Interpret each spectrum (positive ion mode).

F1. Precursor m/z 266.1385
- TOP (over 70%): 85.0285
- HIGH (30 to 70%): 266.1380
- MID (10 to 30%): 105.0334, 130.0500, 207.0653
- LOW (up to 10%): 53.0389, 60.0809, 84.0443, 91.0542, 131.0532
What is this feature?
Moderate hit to Benzoyl-carnitine, C[N+](C)(C)CC(CC(=O)O)OC(=O)c1ccccc1; C14H20NO4 as [M]+. The formula is firmer than the structure. Class: Benzenoids / Benzene and substituted derivatives. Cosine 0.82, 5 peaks. Elutes at 454 s.
Peaks:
  266.1380 = precursor
  207.0653 = C11H11O4+ loss of C3H9N
  105.0334 = C7H5O+
  85.0285 = C4H5O2+
  60.0809 = C3H10N+

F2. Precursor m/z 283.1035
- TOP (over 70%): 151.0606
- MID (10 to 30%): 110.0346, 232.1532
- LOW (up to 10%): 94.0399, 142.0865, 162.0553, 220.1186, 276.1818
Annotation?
[M+H]+ of C11H14N4O5. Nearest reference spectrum 1-Methylinosine, Cn1cnc2c(ncn2C2OC(CO)C(O)C2O)c1=O; the fit is partial, so an isomer is as likely. Belongs to Nucleosides, nucleotides, and analogues > Purine nucleosides. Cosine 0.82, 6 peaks. Elutes at 471 s.
Peaks:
  110.0346 = C4H4N3O+
  94.0399 = C4H4N3+

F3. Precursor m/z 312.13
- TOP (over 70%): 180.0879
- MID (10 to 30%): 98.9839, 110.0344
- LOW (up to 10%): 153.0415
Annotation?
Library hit: N2,N2-Dimethylguanosine; C12H17N5O5; [M+H]+; CN(C)c1nc(=O)c2ncn(C3OC(CO)C(O)C3O)c2[nH]1. (Nucleosides, nucleotides, and analogues / Purine nucleosides). Elutes at 459 s.
Peaks:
  180.0879 = C7H10N5O+ (piece *n1cnc2c(=O)nc(N(C)C)[nH]c21)
  153.0415 = C5H5N4O2+
  110.0344 = C4H4N3O+

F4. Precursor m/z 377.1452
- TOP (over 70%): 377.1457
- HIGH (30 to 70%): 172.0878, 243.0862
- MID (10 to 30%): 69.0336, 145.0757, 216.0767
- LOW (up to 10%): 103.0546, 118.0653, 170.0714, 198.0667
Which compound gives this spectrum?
C17H20N4O6, seen as [M+H]+. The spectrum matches Riboflavin, Cc1cc2nc3c(=O)[nH]c(=O)nc-3n(CC(O)C(O)C(O)CO)c2cc1C (MSI level 2). Class: Pteridines and derivatives. Elutes at 465 s.
Peaks:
  377.1457 = precursor
  243.0862 = C11H15O6+
  216.0767 = C11H10N3O2+
  198.0667 = C11H8N3O+
  172.0878 = C10H10N3+
  170.0714 = C10H8N3+
  145.0757 = C9H9N2+
  118.0653 = C8H8N+
  103.0546 = C8H7+
  69.0336 = C4H5O+

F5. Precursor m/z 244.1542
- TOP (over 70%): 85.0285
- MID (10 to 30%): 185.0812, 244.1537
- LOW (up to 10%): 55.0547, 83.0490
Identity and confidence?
CAR 5:1, C12H22NO4, [M]+ (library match). (acylcarnitine). Elutes at 454 s.
Peaks:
  244.1537 = precursor
  185.0812 = C9H13O4+ loss of C3H9N
  85.0285 = C4H5O2+
  83.0490 = C5H7O+
  55.0547 = C4H7+

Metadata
Organism or sample type: Homo sapiens
Instrument: Q Exactive
Sample: smoking: NonSmoker; method: pHILIC, Q Exactive, positive mode MS/MS; material: urine; extract: chloroform/methanol/water (1:3:1); clinical group: resistant hypertension patients
Title: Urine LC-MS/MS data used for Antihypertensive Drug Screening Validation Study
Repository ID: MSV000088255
